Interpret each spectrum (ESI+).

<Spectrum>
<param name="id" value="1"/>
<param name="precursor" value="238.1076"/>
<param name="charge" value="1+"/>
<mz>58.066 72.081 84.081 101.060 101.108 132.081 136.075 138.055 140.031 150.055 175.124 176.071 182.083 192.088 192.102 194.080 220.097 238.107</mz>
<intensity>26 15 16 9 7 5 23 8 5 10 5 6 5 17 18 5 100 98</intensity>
<label>"C3H8N+" "C4H10N+" "C5H10N+" "C5H9O2+" "" "C9H10N+" "C8H10NO+" "C7H8NO2+" "" "C8H8NO2+ (C4H8O2 lost)" "" "C10H10NO2+ (C2H6O2 lost)" "" "" "C11H14NO2+ (CH2O2 lost)" "C10H12NO3+ (C2H4O lost)" "C12H14NO3+ (H2O lost)" "precursor"</label>
</Spectrum>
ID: Likely formula C12H15NO4 ([M+H]+, ion C12H16NO4+). Estimated probability 0.92. RT = 0.5 min

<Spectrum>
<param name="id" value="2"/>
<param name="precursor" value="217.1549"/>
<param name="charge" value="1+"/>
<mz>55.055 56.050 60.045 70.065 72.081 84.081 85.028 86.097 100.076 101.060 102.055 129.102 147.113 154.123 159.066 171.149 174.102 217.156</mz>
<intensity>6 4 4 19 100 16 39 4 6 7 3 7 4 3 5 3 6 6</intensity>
<label>"C4H7+" "" "" "C4H8N+" "C4H10N+" "C5H10N+" "C4H5O2+" "" "C5H10NO+" "C5H9O2+" "" "C6H13N2O+ (C4H8O2 lost)" "C6H15N2O2+ (C4H6O lost)" "" "" "" "" "precursor"</label>
</Spectrum>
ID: Likely formula C10H20N2O3 ([M+H]+, ion C10H21N2O3+). Likely class: Carboxylic acids and derivatives. Estimated probability 0.97. RT = 0.5 min.
Chance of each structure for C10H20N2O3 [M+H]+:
- Valylvaline, CC(C)C(N)C(=O)NC(C(=O)O)C(C)C 0.18
- 2-(2-aminopentanoylamino)-3-methylbutanoic acid, CCCC(N)C(=O)NC(C(=O)O)C(C)C 0.04
- something else 0.78

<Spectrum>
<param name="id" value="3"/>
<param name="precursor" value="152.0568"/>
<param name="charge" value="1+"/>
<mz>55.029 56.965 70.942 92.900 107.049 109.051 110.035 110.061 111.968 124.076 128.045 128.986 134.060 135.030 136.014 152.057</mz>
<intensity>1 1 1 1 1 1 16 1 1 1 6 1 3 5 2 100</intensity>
<label>"" "" "" "" "" "C4H5N4+ (HNCO lost)" "C4H4N3O+ (CH2N2 lost)" "" "" "" "" "" "" "C5H3N4O+ (NH3 lost)" "" "precursor"</label>
</Spectrum>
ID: The ion is C5H6N5O+. Likely class: Imidazopyrimidines. Estimated probability 1.00. RT = 0.5 min

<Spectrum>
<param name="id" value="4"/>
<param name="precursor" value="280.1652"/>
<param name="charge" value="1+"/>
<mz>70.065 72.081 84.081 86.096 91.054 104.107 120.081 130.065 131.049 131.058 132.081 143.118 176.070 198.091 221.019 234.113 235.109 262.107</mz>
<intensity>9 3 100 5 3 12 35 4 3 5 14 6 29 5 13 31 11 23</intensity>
<label>"C4H8N+" "" "C5H10N+" "C5H12N+" "" "C5H14NO+" "C8H10N+" "C9H8N+" "" "" "C9H10N+" "C7H15N2O+" "C10H10NO2+" "C13H12NO+ (CH10N2O2 lost)" "" "C13H16NO3+ (CH6N2 lost)" "" ""</label>
</Spectrum>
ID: The ion is C14H22N3O3+. Estimated probability 0.98. RT = 0.5 min

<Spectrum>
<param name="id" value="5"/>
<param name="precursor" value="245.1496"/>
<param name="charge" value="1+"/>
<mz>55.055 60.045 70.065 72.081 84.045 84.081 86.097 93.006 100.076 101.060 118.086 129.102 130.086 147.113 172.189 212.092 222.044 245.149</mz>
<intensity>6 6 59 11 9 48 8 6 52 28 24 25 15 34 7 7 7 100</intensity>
<label>"C4H7+" "C2H6NO+" "C4H8N+" "C4H10N+" "C4H6NO+" "C5H10N+" "C5H12N+" "" "C5H10NO+" "C5H9O2+" "C5H12NO2+" "C6H13N2O+" "C6H12NO2+" "C6H15N2O2+ (C5H6O2 lost)" "" "" "" "precursor"</label>
</Spectrum>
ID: Likely formula C11H20N2O4 ([M+H]+, ion C11H21N2O4+). Likely class: Carboxylic acids and derivatives. Estimated probability 0.88. RT = 0.5 min

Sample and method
Source: Rattus
Instrument: Q Exactive
Preparation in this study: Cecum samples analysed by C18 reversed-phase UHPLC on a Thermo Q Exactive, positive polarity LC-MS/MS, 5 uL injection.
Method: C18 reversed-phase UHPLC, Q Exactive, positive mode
Material: cecum
Data set: SEED - Rat Cecum
Tags: SEED, CMI, rat, cecum
